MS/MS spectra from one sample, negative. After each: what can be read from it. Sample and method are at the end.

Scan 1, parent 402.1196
295.0977/4 (C18H15O4-)
61.9883/100
Result: Formula only (level 4): ion C20H20NO8-; adduct uncertain. Energy setting: 27.5.

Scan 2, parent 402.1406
342.1198/13 (C15H20NO8- loss of C2H4O2)
138.0561/43 (C7H8NO2-)
59.0138/100 (C2H3O2-)
Result: Ion formula probably C17H24NO10-. Energy setting: 27.5.

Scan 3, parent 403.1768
403.1770/100 (C22H27O7- precursor)
385.1665/17 (C22H25O6- loss of H2O)
371.1507/11 (C21H23O6- loss of CH4O)
353.1399/4 (C21H21O5- loss of CH6O2)
344.1624/5 (C20H24O5-•)
325.1469/4
309.1500/6 (C20H21O3- loss of C2H6O4)
249.1141/5 (C14H17O4-)
215.0722/11 (C13H11O3-)
205.1239/31 (C13H17O2-)
202.0280/4 (C11H6O4-•)
201.0555/4 (C12H9O3-)
200.0482/5 (C12H8O3-•)
197.0612/4 (C13H9O2-)
187.0764/13 (C12H11O2-)
187.0400/14 (C11H7O3-)
176.0477/4 (C10H8O3-•)
174.0320/4 (C10H6O3-•)
172.0532/11 (C11H8O2-•)
161.1337/3 (C12H17-)
159.0451/5 (C10H7O2-)
146.0380/5 (C9H6O2-•)
122.0380/4 (C7H6O2-•)
121.0294/4 (C7H5O2-)
109.0296/22 (C6H5O2-)
108.0222/4 (C6H4O2-•)
61.9884/4
59.0139/10 (C2H3O2-)
Result: The ion is C22H27O7-. Energy setting: 27.5.

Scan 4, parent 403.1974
403.1978/100 (C19H31O9- precursor)
161.0458/4 (C6H9O5-)
119.0353/2 (C4H7O4-)
113.0247/14 (C5H5O3-)
111.0088/2 (C5H3O3-)
101.0244/29 (C4H5O3-)
99.0088/5 (C4H3O3-)
95.0142/2
89.0244/6 (C3H5O3-)
87.0090/2 (C3H3O3-)
85.0295/27 (C4H5O2-)
83.0140/11 (C4H3O2-)
73.0295/11 (C3H5O2-)
72.9930/1
71.0138/37 (C3H3O2-)
59.0139/46 (C2H3O2-)
57.0345/5 (C3H5O-)
55.0188/10 (C3H3O-)
Result: Likely formula C19H32O9 ([M-H]-, ion C19H31O9-). Energy setting: 27.5.

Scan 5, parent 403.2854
399.3271/4
372.4398/4
277.2176/100 (C18H29O2-)
143.0716/68 (C7H11O3-)
129.0037/4
125.0608/80 (C7H9O2-)
122.0673/4
113.0930/4
97.0659/16 (C6H9O-)
92.1014/17
72.9932/7 (C2HO3-)
59.0138/6 (C2H3O2-)
Result: The ion is C25H39O4-. Energy setting: 27.5.

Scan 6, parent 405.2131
363.2032/21 (C17H31O8- loss of C2H2O)
345.1929/8 (C17H29O7- loss of C2H4O2)
201.1500/9 (C11H21O3-)
161.0455/5 (C6H9O5-)
113.0246/11 (C5H5O3-)
101.0245/17 (C4H5O3-)
89.0244/16 (C3H5O3-)
87.0089/4 (C3H3O3-)
85.0292/12 (C4H5O2-)
73.0295/8 (C3H5O2-)
71.0138/21 (C3H3O2-)
59.0138/100 (C2H3O2-)
Result: The ion is C19H33O9-. Energy setting: 27.5.

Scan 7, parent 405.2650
387.7744/6
387.2548/19 (C24H35O4- loss of H2O)
374.7668/4
369.8746/4
343.2629/8
334.3440/4
309.2078/100 (C18H29O4- loss of C6H8O)
291.1960/43 (C18H27O3-)
263.8747/4
252.3103/4
197.1172/4
181.1235/6 (C11H17O2-)
173.8099/4
113.0610/16 (C6H9O2-)
95.0507/4 (C6H7O-)
Result: Likely formula C24H38O5 ([M-H]-, ion C24H37O5-). Energy setting: 27.5.

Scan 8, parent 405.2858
59.0138/100 (C2H3O2-)
Result: The ion is C21H41O7-. Energy setting: 27.5.

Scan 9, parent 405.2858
59.0139/100 (C2H3O2-)
Result: The ion is C21H41O7-. Energy setting: 27.5.

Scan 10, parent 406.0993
175.0247/7 (C6H7O6-)
115.0039/3
87.0087/3
61.9883/100
Result: Precursor ion composition C15H20NO12-; no structure assigned. Energy setting: 27.5.

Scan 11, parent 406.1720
130.0874/100 (C6H12NO2-)
96.9601/4
59.0139/4
Result: The ion is best explained as C17H28NO10-. Energy setting: 27.5.

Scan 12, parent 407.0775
407.0772/54 (C22H15O8- precursor)
389.0670/8 (C22H13O7- loss of H2O)
379.0826/52 (C21H15O7- loss of CO)
313.0358/21 (C16H9O7- loss of C6H6O)
285.0405/5 (C15H9O6-)
275.0933/14
261.0404/13 (C13H9O6-)
259.0248/48 (C13H7O6-)
243.0300/7 (C13H7O5-)
233.0462/14 (C12H9O5-)
231.0302/10 (C12H7O5-)
215.0357/15 (C12H7O4-)
203.0355/5 (C11H7O4-)
191.0350/15 (C10H7O4-)
187.0401/18 (C11H7O3-)
177.0193/8 (C9H5O4-)
175.0399/11 (C10H7O3-)
173.0244/26
171.0454/10 (C11H7O2-)
159.0455/7 (C10H7O2-)
149.0243/28 (C8H5O3-)
149.0094/5 (C4H5O6-)
147.0451/8 (C9H7O2-)
145.0298/11 (C9H5O2-)
134.0373/13 (C8H6O2-•)
119.0502/100 (C8H7O-)
93.0345/12 (C6H5O-)
59.0138/16 (C2H3O2-)
Result: Likely formula C22H16O8 ([M-H]-, ion C22H15O8-). Energy setting: 27.5.

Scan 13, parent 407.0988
275.0926/20 (C15H15O5-)
257.0820/3
231.1031/22 (C14H15O3-)
213.0923/14 (C14H13O2-)
202.0636/7
201.0558/3
187.0766/26 (C12H11O2-)
173.0608/3
172.0531/5
149.0092/100 (C4H5O6-)
123.0453/4
103.0037/7 (C3H3O4-)
87.0087/35 (C3H3O3-)
72.9931/16 (C2HO3-)
59.0138/13 (C2H3O2-)
Result: Likely formula C19H20O10 ([M-H]-, ion C19H19O10-). Energy setting: 27.5.

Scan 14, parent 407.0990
275.0930/18 (C15H15O5-)
231.1027/25 (C14H15O3-)
215.0719/7 (C13H11O3-)
213.0926/13 (C14H13O2-)
202.0638/13 (C12H10O3-•)
201.0558/8 (C12H9O3-)
187.0766/47 (C12H11O2-)
187.0409/4
173.0607/7 (C11H9O2-)
172.0533/11 (C11H8O2-•)
159.0453/4 (C10H7O2-)
149.0092/100 (C4H5O6-)
103.0036/6 (C3H3O4-)
87.0087/32 (C3H3O3-)
72.9931/16 (C2HO3-)
59.0139/17 (C2H3O2-)
Result: Likely formula C19H20O10 ([M-H]-, ion C19H19O10-). Energy setting: 27.5.

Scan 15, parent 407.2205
275.0917/4
171.0065/41 (C3H8O6P-)
152.9961/71 (C3H6O5P-)
96.9697/11 (H2O4P-)
78.9590/100 (O3P-)
Result: Lipid LPA 16:1 (C19H37O7P, [M-H]-); chains and positions are not fixed. Energy setting: 27.5.

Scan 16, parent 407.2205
171.0065/42 (C3H8O6P-)
152.9959/72 (C3H6O5P-)
96.9696/9 (H2O4P-)
78.9590/100 (O3P-)
Result: Lipid LPA 16:1 (C19H37O7P, [M-H]-); chains and positions are not fixed. Energy setting: 27.5.

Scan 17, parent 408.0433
408.0433/45 (C14H18NO9S2- precursor)
166.0331/4 (C8H8NOS-)
96.9600/100 (HO4S- hydrogen sulfate)
95.9523/73
80.9653/4 (HO3S-)
79.9573/15
74.9909/72 (C2H3OS-)
59.0138/4 (C2H3O2-)
Result: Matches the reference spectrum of Benzyl glucosinolate. Formula C14H19NO9S2, ion [M-H]-, structure O=S(=O)(O)ON=C(Cc1ccccc1)SC1OC(CO)C(O)C(O)C1O. No standard was run, so an isomer is possible. Belongs to Organic oxygen compounds / Organooxygen compounds. Energy setting: 27.5.

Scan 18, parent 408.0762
287.0566/8 (C15H11O6-)
164.0119/6
161.0245/26 (C9H5O3-)
160.0403/4
125.0244/100 (C6H5O3-)
96.9600/4
61.9883/12
59.0138/9 (C2H3O2-)
57.0345/15 (C3H5O-)
Result: The ion is C18H18NO8S-. Energy setting: 27.5.

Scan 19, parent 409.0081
179.0350/24 (C9H7O4-)
149.0093/22 (C4H5O6-)
135.0452/24 (C8H7O2-)
96.9600/100 (HO4S-)
87.0086/4
Result: Likely formula C13H14O13S ([M-H]-, ion C13H13O13S-). Energy setting: 27.5.

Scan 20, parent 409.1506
409.1529/3 (C20H25O9- precursor)
361.1297/41 (C19H21O7- loss of CH4O2)
301.1082/18 (C17H17O5-)
286.0838/11
285.0761/6
195.0664/15 (C10H11O4-)
180.0427/4
165.0557/100 (C9H9O3-)
164.0477/15 (C9H8O3-•)
151.0400/5 (C8H7O3-)
150.0323/98 (C8H6O3-•)
149.0244/69 (C8H5O3-)
136.0168/4
135.0457/3
122.0371/12 (C7H6O2-•)
121.0296/9 (C7H5O2-)
96.9600/76
78.9191/4
59.0138/9 (C2H3O2-)
Result: Likely formula C20H26O9 ([M-H]-, ion C20H25O9-). Energy setting: 27.5.
Possible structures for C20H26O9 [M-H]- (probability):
  COc1cc(C(O)C(CO)Oc2ccc(C(O)C(O)CO)cc2OC)ccc1O: 0.49
  other: 0.51

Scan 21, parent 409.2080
349.1871/40 (C16H29O8- loss of C2H4O2)
187.1338/5 (C10H19O3-)
179.0566/5 (C6H11O6-)
161.0452/8 (C6H9O5-)
119.0350/10 (C4H7O4-)
113.0246/12 (C5H5O3-)
101.0244/16 (C4H5O3-)
89.0244/23 (C3H5O3-)
85.0295/7 (C4H5O2-)
73.0294/4
71.0138/27 (C3H3O2-)
59.0138/100 (C2H3O2-)
Result: The ion is C18H33O10-. Energy setting: 27.5.

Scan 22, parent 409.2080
349.1871/37 (C16H29O8- loss of C2H4O2)
187.1339/5 (C10H19O3-)
179.0561/8 (C6H11O6-)
161.0455/9 (C6H9O5-)
119.0349/10 (C4H7O4-)
113.0244/13 (C5H5O3-)
101.0243/18 (C4H5O3-)
89.0243/27 (C3H5O3-)
85.0295/10 (C4H5O2-)
71.0138/25 (C3H3O2-)
59.0138/100 (C2H3O2-)
Result: The ion is C18H33O10-. Energy setting: 27.5.

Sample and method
Source given for the study: Alsophila spinulosa
Mass spectrometer: Q Exactive
Data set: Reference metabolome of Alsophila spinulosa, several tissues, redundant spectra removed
